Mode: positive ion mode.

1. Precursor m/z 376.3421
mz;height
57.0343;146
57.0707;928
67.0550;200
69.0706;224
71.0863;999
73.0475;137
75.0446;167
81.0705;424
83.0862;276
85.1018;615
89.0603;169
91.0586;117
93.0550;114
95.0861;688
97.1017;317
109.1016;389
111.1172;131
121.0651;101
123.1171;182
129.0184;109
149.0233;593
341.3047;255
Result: Level 3: C21H42O4 | [M+NH4]+ | MG 18:0 or isomer. Branching and the place of the chain on the backbone are not determined. Compound class: monoacylglycerol. RT 43.1 min.
Annotated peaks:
- 71.0863: C5H11+
- 75.0446: C3H7O2+
- 81.0705: C6H9+
- 83.0862: C6H11+
- 85.1018: C6H13+
- 95.0861: C7H11+
- 97.1017: C7H13+
- 109.1016: C8H13+
- 111.1172: C8H15+
- 123.1171: C9H15+

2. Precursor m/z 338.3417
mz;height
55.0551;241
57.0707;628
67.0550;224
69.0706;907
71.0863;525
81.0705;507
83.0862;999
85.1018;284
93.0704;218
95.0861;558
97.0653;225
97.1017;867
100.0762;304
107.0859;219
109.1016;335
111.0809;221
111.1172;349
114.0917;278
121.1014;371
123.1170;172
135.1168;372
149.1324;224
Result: [M+H]+ of FA 22:1 amide, C22H43NO; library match, given at the level the spectrum supports. Double-bond position and branching are not determined. Class: fatty acid amide. RT 43.1 min.
Annotated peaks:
- 55.0551: C4H7+
- 57.0707: C4H9+
- 67.0550: C5H7+
- 69.0706: C5H9+
- 71.0863: C5H11+
- 81.0705: C6H9+
- 83.0862: C6H11+
- 85.1018: C6H13+
- 93.0704: C7H9+
- 95.0861: C7H11+
- 97.0653: C6H9O+
- 97.1017: C7H13+
- 100.0762: C5H10NO+
- 107.0859: C8H11+
- 109.1016: C8H13+
- 111.0809: C7H11O+
- 111.1172: C8H15+
- 114.0917: C6H12NO+
- 121.1014: C9H13+
- 123.1170: C9H15+
- 135.1168: C10H15+
- 149.1324: C11H17+ (C11H27NO lost)

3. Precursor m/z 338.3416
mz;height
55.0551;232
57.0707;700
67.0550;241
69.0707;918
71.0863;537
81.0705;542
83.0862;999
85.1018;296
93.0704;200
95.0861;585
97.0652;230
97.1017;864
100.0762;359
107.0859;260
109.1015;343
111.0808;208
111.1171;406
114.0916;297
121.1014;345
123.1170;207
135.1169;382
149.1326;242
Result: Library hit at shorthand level: FA 22:1 amide | C22H43NO | [M+H]+. (fatty acid amide). RT 43.3 min.
Annotated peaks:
- 55.0551: C4H7+
- 57.0707: C4H9+
- 67.0550: C5H7+
- 69.0707: C5H9+
- 71.0863: C5H11+
- 81.0705: C6H9+
- 83.0862: C6H11+
- 85.1018: C6H13+
- 93.0704: C7H9+
- 95.0861: C7H11+
- 97.0652: C6H9O+
- 97.1017: C7H13+
- 100.0762: C5H10NO+
- 107.0859: C8H11+
- 109.1015: C8H13+
- 111.0808: C7H11O+
- 111.1171: C8H15+
- 114.0916: C6H12NO+
- 121.1014: C9H13+
- 123.1170: C9H15+
- 135.1169: C10H15+
- 149.1326: C11H17+ (C11H27NO lost)

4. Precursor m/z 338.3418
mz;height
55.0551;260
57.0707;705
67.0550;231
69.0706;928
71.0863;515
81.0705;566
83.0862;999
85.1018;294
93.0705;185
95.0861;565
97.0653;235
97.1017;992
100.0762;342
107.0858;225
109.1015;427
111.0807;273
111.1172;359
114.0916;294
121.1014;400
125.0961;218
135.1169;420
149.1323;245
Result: C22H43NO, seen as [M+H]+: FA 22:1 amide. Class: fatty acid amide. RT 43.5 min.
Annotated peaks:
- 55.0551: C4H7+
- 57.0707: C4H9+
- 67.0550: C5H7+
- 69.0706: C5H9+
- 71.0863: C5H11+
- 81.0705: C6H9+
- 83.0862: C6H11+
- 85.1018: C6H13+
- 93.0705: C7H9+
- 95.0861: C7H11+
- 97.0653: C6H9O+
- 97.1017: C7H13+
- 100.0762: C5H10NO+
- 107.0858: C8H11+
- 109.1015: C8H13+
- 111.0807: C7H11O+
- 111.1172: C8H15+
- 114.0916: C6H12NO+
- 121.1014: C9H13+
- 125.0961: C8H13O+
- 135.1169: C10H15+
- 149.1323: C11H17+ (C11H27NO lost)

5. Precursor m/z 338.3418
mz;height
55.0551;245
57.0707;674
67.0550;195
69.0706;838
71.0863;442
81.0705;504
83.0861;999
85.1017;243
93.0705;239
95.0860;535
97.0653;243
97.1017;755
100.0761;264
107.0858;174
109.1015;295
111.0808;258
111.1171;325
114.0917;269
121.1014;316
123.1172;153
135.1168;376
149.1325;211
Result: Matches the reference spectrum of FA 22:1 amide: C22H43NO, ion [M+H]+. Belongs to fatty acid amide. RT 43.7 min.
Annotated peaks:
- 55.0551: C4H7+
- 57.0707: C4H9+
- 67.0550: C5H7+
- 69.0706: C5H9+
- 71.0863: C5H11+
- 81.0705: C6H9+
- 83.0861: C6H11+
- 85.1017: C6H13+
- 93.0705: C7H9+
- 95.0860: C7H11+
- 97.0653: C6H9O+
- 97.1017: C7H13+
- 100.0761: C5H10NO+
- 107.0858: C8H11+
- 109.1015: C8H13+
- 111.0808: C7H11O+
- 111.1171: C8H15+
- 114.0917: C6H12NO+
- 121.1014: C9H13+
- 123.1172: C9H15+
- 135.1168: C10H15+
- 149.1325: C11H17+ (C11H27NO lost)

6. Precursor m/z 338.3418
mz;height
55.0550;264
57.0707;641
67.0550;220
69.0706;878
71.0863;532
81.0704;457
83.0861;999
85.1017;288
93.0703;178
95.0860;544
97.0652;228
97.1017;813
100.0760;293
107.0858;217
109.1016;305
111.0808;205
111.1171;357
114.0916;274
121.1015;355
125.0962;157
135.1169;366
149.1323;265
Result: [M+H]+ of FA 22:1 amide, C22H43NO; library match, given at the level the spectrum supports. Class: fatty acid amide. RT 43.8 min.
Annotated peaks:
- 55.0550: C4H7+
- 57.0707: C4H9+
- 67.0550: C5H7+
- 69.0706: C5H9+
- 71.0863: C5H11+
- 81.0704: C6H9+
- 83.0861: C6H11+
- 85.1017: C6H13+
- 93.0703: C7H9+
- 95.0860: C7H11+
- 97.0652: C6H9O+
- 97.1017: C7H13+
- 100.0760: C5H10NO+
- 107.0858: C8H11+
- 109.1016: C8H13+
- 111.0808: C7H11O+
- 111.1171: C8H15+
- 114.0916: C6H12NO+
- 121.1015: C9H13+
- 125.0962: C8H13O+
- 135.1169: C10H15+
- 149.1323: C11H17+ (C11H27NO lost)

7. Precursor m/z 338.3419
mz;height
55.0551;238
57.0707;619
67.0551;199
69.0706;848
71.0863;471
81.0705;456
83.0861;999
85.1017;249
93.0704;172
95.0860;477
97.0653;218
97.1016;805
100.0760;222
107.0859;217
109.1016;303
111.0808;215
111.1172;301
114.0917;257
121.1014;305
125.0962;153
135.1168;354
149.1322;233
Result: FA 22:1 amide, C22H43NO, [M+H]+ (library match). The chain is known only by its carbons and double bonds. Belongs to fatty acid amide. RT 44.0 min.
Annotated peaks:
- 55.0551: C4H7+
- 57.0707: C4H9+
- 67.0551: C5H7+
- 69.0706: C5H9+
- 71.0863: C5H11+
- 81.0705: C6H9+
- 83.0861: C6H11+
- 85.1017: C6H13+
- 93.0704: C7H9+
- 95.0860: C7H11+
- 97.0653: C6H9O+
- 97.1016: C7H13+
- 100.0760: C5H10NO+
- 107.0859: C8H11+
- 109.1016: C8H13+
- 111.0808: C7H11O+
- 111.1172: C8H15+
- 114.0917: C6H12NO+
- 121.1014: C9H13+
- 125.0962: C8H13O+
- 135.1168: C10H15+
- 149.1322: C11H17+ (C11H27NO lost)

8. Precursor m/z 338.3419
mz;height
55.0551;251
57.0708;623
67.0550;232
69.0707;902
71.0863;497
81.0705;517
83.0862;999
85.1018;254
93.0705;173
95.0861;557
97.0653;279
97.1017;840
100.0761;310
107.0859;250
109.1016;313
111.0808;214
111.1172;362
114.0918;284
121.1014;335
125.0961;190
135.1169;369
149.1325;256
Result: FA 22:1 amide, C22H43NO, [M+H]+ (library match). The chain is known only by its carbons and double bonds. (fatty acid amide). RT 44.2 min.
Annotated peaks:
- 55.0551: C4H7+
- 57.0708: C4H9+
- 67.0550: C5H7+
- 69.0707: C5H9+
- 71.0863: C5H11+
- 81.0705: C6H9+
- 83.0862: C6H11+
- 85.1018: C6H13+
- 93.0705: C7H9+
- 95.0861: C7H11+
- 97.0653: C6H9O+
- 97.1017: C7H13+
- 100.0761: C5H10NO+
- 107.0859: C8H11+
- 109.1016: C8H13+
- 111.0808: C7H11O+
- 111.1172: C8H15+
- 114.0918: C6H12NO+
- 121.1014: C9H13+
- 125.0961: C8H13O+
- 135.1169: C10H15+
- 149.1325: C11H17+ (C11H27NO lost)

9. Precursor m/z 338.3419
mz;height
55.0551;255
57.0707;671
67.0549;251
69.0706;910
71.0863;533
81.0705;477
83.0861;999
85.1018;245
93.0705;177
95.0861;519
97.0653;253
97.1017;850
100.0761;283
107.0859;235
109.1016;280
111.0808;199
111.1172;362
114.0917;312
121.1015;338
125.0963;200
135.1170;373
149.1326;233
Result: FA 22:1 amide, C22H43NO, [M+H]+ (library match). Double-bond position and branching are not determined. (fatty acid amide). RT 44.4 min.
Annotated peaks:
- 55.0551: C4H7+
- 57.0707: C4H9+
- 67.0549: C5H7+
- 69.0706: C5H9+
- 71.0863: C5H11+
- 81.0705: C6H9+
- 83.0861: C6H11+
- 85.1018: C6H13+
- 93.0705: C7H9+
- 95.0861: C7H11+
- 97.0653: C6H9O+
- 97.1017: C7H13+
- 100.0761: C5H10NO+
- 107.0859: C8H11+
- 109.1016: C8H13+
- 111.0808: C7H11O+
- 111.1172: C8H15+
- 114.0917: C6H12NO+
- 121.1015: C9H13+
- 125.0963: C8H13O+
- 135.1170: C10H15+
- 149.1326: C11H17+ (C11H27NO lost)

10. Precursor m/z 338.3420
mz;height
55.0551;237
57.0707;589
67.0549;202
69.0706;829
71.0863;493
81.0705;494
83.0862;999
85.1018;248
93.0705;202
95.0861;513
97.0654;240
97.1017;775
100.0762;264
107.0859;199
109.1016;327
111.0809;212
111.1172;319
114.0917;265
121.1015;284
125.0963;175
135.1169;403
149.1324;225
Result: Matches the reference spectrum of FA 22:1 amide: C22H43NO, ion [M+H]+. Double-bond position and branching are not determined. Compound class: fatty acid amide. RT 44.6 min.
Annotated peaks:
- 55.0551: C4H7+
- 57.0707: C4H9+
- 67.0549: C5H7+
- 69.0706: C5H9+
- 71.0863: C5H11+
- 81.0705: C6H9+
- 83.0862: C6H11+
- 85.1018: C6H13+
- 93.0705: C7H9+
- 95.0861: C7H11+
- 97.0654: C6H9O+
- 97.1017: C7H13+
- 100.0762: C5H10NO+
- 107.0859: C8H11+
- 109.1016: C8H13+
- 111.0809: C7H11O+
- 111.1172: C8H15+
- 114.0917: C6H12NO+
- 121.1015: C9H13+
- 125.0963: C8H13O+
- 135.1169: C10H15+
- 149.1324: C11H17+ (C11H27NO lost)

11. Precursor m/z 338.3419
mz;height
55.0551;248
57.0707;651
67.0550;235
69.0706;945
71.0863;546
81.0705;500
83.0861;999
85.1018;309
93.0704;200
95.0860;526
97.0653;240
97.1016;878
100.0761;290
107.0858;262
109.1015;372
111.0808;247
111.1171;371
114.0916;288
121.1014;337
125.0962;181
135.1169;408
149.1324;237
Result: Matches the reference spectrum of FA 22:1 amide: C22H43NO, ion [M+H]+. Double-bond position and branching are not determined. (fatty acid amide). RT 44.7 min.
Annotated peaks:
- 55.0551: C4H7+
- 57.0707: C4H9+
- 67.0550: C5H7+
- 69.0706: C5H9+
- 71.0863: C5H11+
- 81.0705: C6H9+
- 83.0861: C6H11+
- 85.1018: C6H13+
- 93.0704: C7H9+
- 95.0860: C7H11+
- 97.0653: C6H9O+
- 97.1016: C7H13+
- 100.0761: C5H10NO+
- 107.0858: C8H11+
- 109.1015: C8H13+
- 111.0808: C7H11O+
- 111.1171: C8H15+
- 114.0916: C6H12NO+
- 121.1014: C9H13+
- 125.0962: C8H13O+
- 135.1169: C10H15+
- 149.1324: C11H17+ (C11H27NO lost)

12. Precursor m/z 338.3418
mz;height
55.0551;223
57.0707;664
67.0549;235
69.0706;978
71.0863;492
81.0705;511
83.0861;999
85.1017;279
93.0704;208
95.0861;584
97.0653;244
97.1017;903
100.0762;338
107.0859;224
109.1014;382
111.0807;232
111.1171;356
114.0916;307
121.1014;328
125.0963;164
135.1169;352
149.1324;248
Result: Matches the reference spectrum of FA 22:1 amide: C22H43NO, ion [M+H]+. Double-bond position and branching are not determined. Compound class: fatty acid amide. RT 44.9 min.
Annotated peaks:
- 55.0551: C4H7+
- 57.0707: C4H9+
- 67.0549: C5H7+
- 69.0706: C5H9+
- 71.0863: C5H11+
- 81.0705: C6H9+
- 83.0861: C6H11+
- 85.1017: C6H13+
- 93.0704: C7H9+
- 95.0861: C7H11+
- 97.0653: C6H9O+
- 97.1017: C7H13+
- 100.0762: C5H10NO+
- 107.0859: C8H11+
- 109.1014: C8H13+
- 111.0807: C7H11O+
- 111.1171: C8H15+
- 114.0916: C6H12NO+
- 121.1014: C9H13+
- 125.0963: C8H13O+
- 135.1169: C10H15+
- 149.1324: C11H17+ (C11H27NO lost)

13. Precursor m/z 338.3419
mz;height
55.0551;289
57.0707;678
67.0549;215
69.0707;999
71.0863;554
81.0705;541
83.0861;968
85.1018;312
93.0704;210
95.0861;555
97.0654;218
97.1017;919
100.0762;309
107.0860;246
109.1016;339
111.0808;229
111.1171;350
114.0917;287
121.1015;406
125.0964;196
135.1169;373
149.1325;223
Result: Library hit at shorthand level: FA 22:1 amide | C22H43NO | [M+H]+. Compound class: fatty acid amide. RT 45.1 min.
Annotated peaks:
- 55.0551: C4H7+
- 57.0707: C4H9+
- 67.0549: C5H7+
- 69.0707: C5H9+
- 71.0863: C5H11+
- 81.0705: C6H9+
- 83.0861: C6H11+
- 85.1018: C6H13+
- 93.0704: C7H9+
- 95.0861: C7H11+
- 97.0654: C6H9O+
- 97.1017: C7H13+
- 100.0762: C5H10NO+
- 107.0860: C8H11+
- 109.1016: C8H13+
- 111.0808: C7H11O+
- 111.1171: C8H15+
- 114.0917: C6H12NO+
- 121.1015: C9H13+
- 125.0964: C8H13O+
- 135.1169: C10H15+
- 149.1325: C11H17+ (C11H27NO lost)

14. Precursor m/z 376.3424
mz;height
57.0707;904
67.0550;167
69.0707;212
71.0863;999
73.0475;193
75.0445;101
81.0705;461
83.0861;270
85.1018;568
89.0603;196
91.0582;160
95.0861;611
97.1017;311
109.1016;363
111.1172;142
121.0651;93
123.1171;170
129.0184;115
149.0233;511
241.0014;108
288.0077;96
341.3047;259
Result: Level 3: C21H42O4 | [M+NH4]+ | MG 18:0 or isomer. Compound class: monoacylglycerol. RT 45.2 min.
Annotated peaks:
- 71.0863: C5H11+
- 75.0445: C3H7O2+
- 81.0705: C6H9+
- 83.0861: C6H11+
- 85.1018: C6H13+
- 95.0861: C7H11+
- 97.1017: C7H13+
- 109.1016: C8H13+
- 111.1172: C8H15+
- 123.1171: C9H15+

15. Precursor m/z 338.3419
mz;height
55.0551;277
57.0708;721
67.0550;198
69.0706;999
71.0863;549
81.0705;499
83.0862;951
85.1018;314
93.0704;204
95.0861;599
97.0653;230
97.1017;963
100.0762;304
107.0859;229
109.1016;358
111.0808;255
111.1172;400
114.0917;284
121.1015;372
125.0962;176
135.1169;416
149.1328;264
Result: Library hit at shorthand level: FA 22:1 amide | C22H43NO | [M+H]+. (fatty acid amide). RT 45.3 min.
Annotated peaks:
- 55.0551: C4H7+
- 57.0708: C4H9+
- 67.0550: C5H7+
- 69.0706: C5H9+
- 71.0863: C5H11+
- 81.0705: C6H9+
- 83.0862: C6H11+
- 85.1018: C6H13+
- 93.0704: C7H9+
- 95.0861: C7H11+
- 97.0653: C6H9O+
- 97.1017: C7H13+
- 100.0762: C5H10NO+
- 107.0859: C8H11+
- 109.1016: C8H13+
- 111.0808: C7H11O+
- 111.1172: C8H15+
- 114.0917: C6H12NO+
- 121.1015: C9H13+
- 125.0962: C8H13O+
- 135.1169: C10H15+
- 149.1328: C11H17+ (C11H27NO lost)

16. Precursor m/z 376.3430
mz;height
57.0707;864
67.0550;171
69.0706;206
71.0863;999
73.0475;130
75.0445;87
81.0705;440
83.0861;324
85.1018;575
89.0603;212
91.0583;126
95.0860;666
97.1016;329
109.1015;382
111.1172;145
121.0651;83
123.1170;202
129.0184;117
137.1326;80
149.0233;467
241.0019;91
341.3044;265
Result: [M+NH4]+ of C21H42O4. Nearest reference: MG 18:0; the fit is partial. The spectrum gives chain length, not branching or attachment site. Class: monoacylglycerol. RT 45.4 min.
Annotated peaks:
- 71.0863: C5H11+
- 75.0445: C3H7O2+
- 81.0705: C6H9+
- 83.0861: C6H11+
- 85.1018: C6H13+
- 95.0860: C7H11+
- 97.1016: C7H13+
- 109.1015: C8H13+
- 111.1172: C8H15+
- 123.1170: C9H15+
- 137.1326: C10H17+

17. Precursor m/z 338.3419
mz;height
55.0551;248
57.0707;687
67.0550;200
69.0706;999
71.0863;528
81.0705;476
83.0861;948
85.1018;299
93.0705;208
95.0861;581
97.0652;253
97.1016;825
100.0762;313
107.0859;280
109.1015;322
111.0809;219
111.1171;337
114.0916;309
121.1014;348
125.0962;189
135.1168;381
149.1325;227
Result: FA 22:1 amide, C22H43NO, [M+H]+ (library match). Double-bond position and branching are not determined. (fatty acid amide). RT 45.5 min.
Annotated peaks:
- 55.0551: C4H7+
- 57.0707: C4H9+
- 67.0550: C5H7+
- 69.0706: C5H9+
- 71.0863: C5H11+
- 81.0705: C6H9+
- 83.0861: C6H11+
- 85.1018: C6H13+
- 93.0705: C7H9+
- 95.0861: C7H11+
- 97.0652: C6H9O+
- 97.1016: C7H13+
- 100.0762: C5H10NO+
- 107.0859: C8H11+
- 109.1015: C8H13+
- 111.0809: C7H11O+
- 111.1171: C8H15+
- 114.0916: C6H12NO+
- 121.1014: C9H13+
- 125.0962: C8H13O+
- 135.1168: C10H15+
- 149.1325: C11H17+ (C11H27NO lost)

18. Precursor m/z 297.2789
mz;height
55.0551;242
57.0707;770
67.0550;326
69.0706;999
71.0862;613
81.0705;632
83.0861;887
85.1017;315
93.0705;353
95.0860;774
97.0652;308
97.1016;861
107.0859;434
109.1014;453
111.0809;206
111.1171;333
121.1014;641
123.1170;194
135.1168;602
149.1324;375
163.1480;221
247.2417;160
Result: Ion C19H37O2+; neutral C19H36O2, RDBE 2; structure open. RT 45.5 min.
Annotated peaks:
- 55.0551: C4H7+
- 57.0707: C4H9+
- 67.0550: C5H7+
- 69.0706: C5H9+
- 71.0862: C5H11+
- 81.0705: C6H9+
- 83.0861: C6H11+
- 85.1017: C6H13+
- 93.0705: C7H9+
- 95.0860: C7H11+
- 97.0652: C6H9O+
- 97.1016: C7H13+
- 107.0859: C8H11+ (C11H26O2 lost)
- 109.1014: C8H13+ (C11H24O2 lost)
- 111.0809: C7H11O+ (C12H26O lost)
- 111.1171: C8H15+ (C11H22O2 lost)
- 121.1014: C9H13+ (C10H24O2 lost)
- 123.1170: C9H15+ (C10H22O2 lost)
- 135.1168: C10H15+ (C9H22O2 lost)
- 149.1324: C11H17+ (C8H20O2 lost)
- 163.1480: C12H19+ (C7H18O2 lost)

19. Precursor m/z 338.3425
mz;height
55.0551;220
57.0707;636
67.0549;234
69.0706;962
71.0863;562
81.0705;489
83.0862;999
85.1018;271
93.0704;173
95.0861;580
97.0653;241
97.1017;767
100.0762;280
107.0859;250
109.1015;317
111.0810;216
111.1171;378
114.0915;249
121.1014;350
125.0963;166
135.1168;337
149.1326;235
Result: FA 22:1 amide, C22H43NO, [M+H]+ (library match). Belongs to fatty acid amide. RT 45.6 min.
Annotated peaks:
- 55.0551: C4H7+
- 57.0707: C4H9+
- 67.0549: C5H7+
- 69.0706: C5H9+
- 71.0863: C5H11+
- 81.0705: C6H9+
- 83.0862: C6H11+
- 85.1018: C6H13+
- 93.0704: C7H9+
- 95.0861: C7H11+
- 97.0653: C6H9O+
- 97.1017: C7H13+
- 100.0762: C5H10NO+
- 107.0859: C8H11+
- 109.1015: C8H13+
- 111.0810: C7H11O+
- 111.1171: C8H15+
- 114.0915: C6H12NO+
- 121.1014: C9H13+
- 125.0963: C8H13O+
- 135.1168: C10H15+
- 149.1326: C11H17+ (C11H27NO lost)

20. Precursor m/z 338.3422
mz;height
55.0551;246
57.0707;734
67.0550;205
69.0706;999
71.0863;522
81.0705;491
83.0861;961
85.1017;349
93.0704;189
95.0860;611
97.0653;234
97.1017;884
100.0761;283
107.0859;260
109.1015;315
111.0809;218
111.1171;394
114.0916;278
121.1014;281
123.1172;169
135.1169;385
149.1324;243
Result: Lipid FA 22:1 amide (C22H43NO, [M+H]+), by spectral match. The chain is known only by its carbons and double bonds. (fatty acid amide). RT 45.8 min.
Annotated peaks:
- 55.0551: C4H7+
- 57.0707: C4H9+
- 67.0550: C5H7+
- 69.0706: C5H9+
- 71.0863: C5H11+
- 81.0705: C6H9+
- 83.0861: C6H11+
- 85.1017: C6H13+
- 93.0704: C7H9+
- 95.0860: C7H11+
- 97.0653: C6H9O+
- 97.1017: C7H13+
- 100.0761: C5H10NO+
- 107.0859: C8H11+
- 109.1015: C8H13+
- 111.0809: C7H11O+
- 111.1171: C8H15+
- 114.0916: C6H12NO+
- 121.1014: C9H13+
- 123.1172: C9H15+
- 135.1169: C10H15+
- 149.1324: C11H17+ (C11H27NO lost)

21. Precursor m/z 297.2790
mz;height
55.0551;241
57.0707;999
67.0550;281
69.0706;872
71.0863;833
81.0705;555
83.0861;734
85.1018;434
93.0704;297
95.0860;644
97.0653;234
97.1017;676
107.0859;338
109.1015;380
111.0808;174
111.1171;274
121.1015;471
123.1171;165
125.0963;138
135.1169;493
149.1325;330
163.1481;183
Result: Level 4: C19H36O2 | [M+H]+. RT 45.9 min.
Annotated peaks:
- 55.0551: C4H7+
- 57.0707: C4H9+
- 67.0550: C5H7+
- 69.0706: C5H9+
- 71.0863: C5H11+
- 81.0705: C6H9+
- 83.0861: C6H11+
- 85.1018: C6H13+
- 93.0704: C7H9+
- 95.0860: C7H11+
- 97.0653: C6H9O+
- 97.1017: C7H13+
- 107.0859: C8H11+ (C11H26O2 lost)
- 109.1015: C8H13+ (C11H24O2 lost)
- 111.0808: C7H11O+ (C12H26O lost)
- 111.1171: C8H15+ (C11H22O2 lost)
- 121.1015: C9H13+ (C10H24O2 lost)
- 123.1171: C9H15+ (C10H22O2 lost)
- 125.0963: C8H13O+ (C11H24O lost)
- 135.1169: C10H15+ (C9H22O2 lost)
- 149.1325: C11H17+ (C8H20O2 lost)
- 163.1481: C12H19+ (C7H18O2 lost)

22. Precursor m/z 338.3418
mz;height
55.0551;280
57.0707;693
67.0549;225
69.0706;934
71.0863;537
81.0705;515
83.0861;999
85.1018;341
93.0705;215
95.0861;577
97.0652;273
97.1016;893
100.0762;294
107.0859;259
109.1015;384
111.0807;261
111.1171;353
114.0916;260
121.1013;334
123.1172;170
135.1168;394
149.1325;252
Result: C22H43NO, seen as [M+H]+: FA 22:1 amide. Belongs to fatty acid amide. RT 46.0 min.
Annotated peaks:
- 55.0551: C4H7+
- 57.0707: C4H9+
- 67.0549: C5H7+
- 69.0706: C5H9+
- 71.0863: C5H11+
- 81.0705: C6H9+
- 83.0861: C6H11+
- 85.1018: C6H13+
- 93.0705: C7H9+
- 95.0861: C7H11+
- 97.0652: C6H9O+
- 97.1016: C7H13+
- 100.0762: C5H10NO+
- 107.0859: C8H11+
- 109.1015: C8H13+
- 111.0807: C7H11O+
- 111.1171: C8H15+
- 114.0916: C6H12NO+
- 121.1013: C9H13+
- 123.1172: C9H15+
- 135.1168: C10H15+
- 149.1325: C11H17+ (C11H27NO lost)

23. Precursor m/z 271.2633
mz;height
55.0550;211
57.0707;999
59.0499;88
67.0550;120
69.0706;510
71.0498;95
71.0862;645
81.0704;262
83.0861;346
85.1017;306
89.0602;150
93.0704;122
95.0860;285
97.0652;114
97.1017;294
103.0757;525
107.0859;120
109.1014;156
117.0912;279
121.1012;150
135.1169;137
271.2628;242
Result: Formula C17H34O2 ([M+H]+), rings plus double bonds: 1. No structure assigned. RT 46.1 min.
Annotated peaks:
- 55.0550: C4H7+
- 57.0707: C4H9+
- 59.0499: C3H7O+
- 67.0550: C5H7+
- 69.0706: C5H9+
- 71.0498: C4H7O+
- 71.0862: C5H11+
- 81.0704: C6H9+ (C11H26O2 lost)
- 83.0861: C6H11+ (C11H24O2 lost)
- 85.1017: C6H13+ (C11H22O2 lost)
- 93.0704: C7H9+ (C10H26O2 lost)
- 95.0860: C7H11+ (C10H24O2 lost)
- 97.0652: C6H9O+ (C11H26O lost)
- 97.1017: C7H13+ (C10H22O2 lost)
- 103.0757: C5H11O2+ (C12H24 lost)
- 107.0859: C8H11+ (C9H24O2 lost)
- 109.1014: C8H13+ (C9H22O2 lost)
- 117.0912: C6H13O2+ (C11H22 lost)
- 121.1012: C9H13+ (C8H22O2 lost)
- 135.1169: C10H15+ (C7H20O2 lost)
- 271.2628: precursor

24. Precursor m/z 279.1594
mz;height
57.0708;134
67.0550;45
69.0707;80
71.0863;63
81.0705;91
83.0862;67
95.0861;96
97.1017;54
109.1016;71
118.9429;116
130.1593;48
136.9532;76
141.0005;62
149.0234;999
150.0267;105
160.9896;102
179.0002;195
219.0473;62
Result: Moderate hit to Dibutyl phthalate, CCCCOC(=O)c1ccccc1C(=O)OCCCC; C16H22O4 as [M+H]+. The formula is firmer than the structure. Compound class: Benzenoids > Benzene and substituted derivatives. RT 46.2 min.
Annotated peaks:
- 67.0550: C5H7+
- 69.0707: C5H9+
- 81.0705: C6H9+ (C10H14O4 lost)
- 95.0861: C7H11+ (C9H12O4 lost)
- 109.1016: C8H13+ (C8H10O4 lost)
- 149.0234: C8H5O3+ (C8H18O lost)

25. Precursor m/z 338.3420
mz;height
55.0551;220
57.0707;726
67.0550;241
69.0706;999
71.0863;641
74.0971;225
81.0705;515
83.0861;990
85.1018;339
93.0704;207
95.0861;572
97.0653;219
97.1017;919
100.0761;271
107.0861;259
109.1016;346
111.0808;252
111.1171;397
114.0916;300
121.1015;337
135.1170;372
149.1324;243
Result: Lipid FA 22:1 amide (C22H43NO, [M+H]+), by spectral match. (fatty acid amide). RT 46.2 min.
Annotated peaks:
- 55.0551: C4H7+
- 57.0707: C4H9+
- 67.0550: C5H7+
- 69.0706: C5H9+
- 71.0863: C5H11+
- 81.0705: C6H9+
- 83.0861: C6H11+
- 85.1018: C6H13+
- 93.0704: C7H9+
- 95.0861: C7H11+
- 97.0653: C6H9O+
- 97.1017: C7H13+
- 100.0761: C5H10NO+
- 107.0861: C8H11+
- 109.1016: C8H13+
- 111.0808: C7H11O+
- 111.1171: C8H15+
- 114.0916: C6H12NO+
- 121.1015: C9H13+
- 135.1170: C10H15+
- 149.1324: C11H17+ (C11H27NO lost)

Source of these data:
Species: Theonella swinhoei
Instrument: Q Exactive
Preparation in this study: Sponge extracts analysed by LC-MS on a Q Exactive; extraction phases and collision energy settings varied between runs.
Title: Theonella swinhoei (white chemotype)
MassIVE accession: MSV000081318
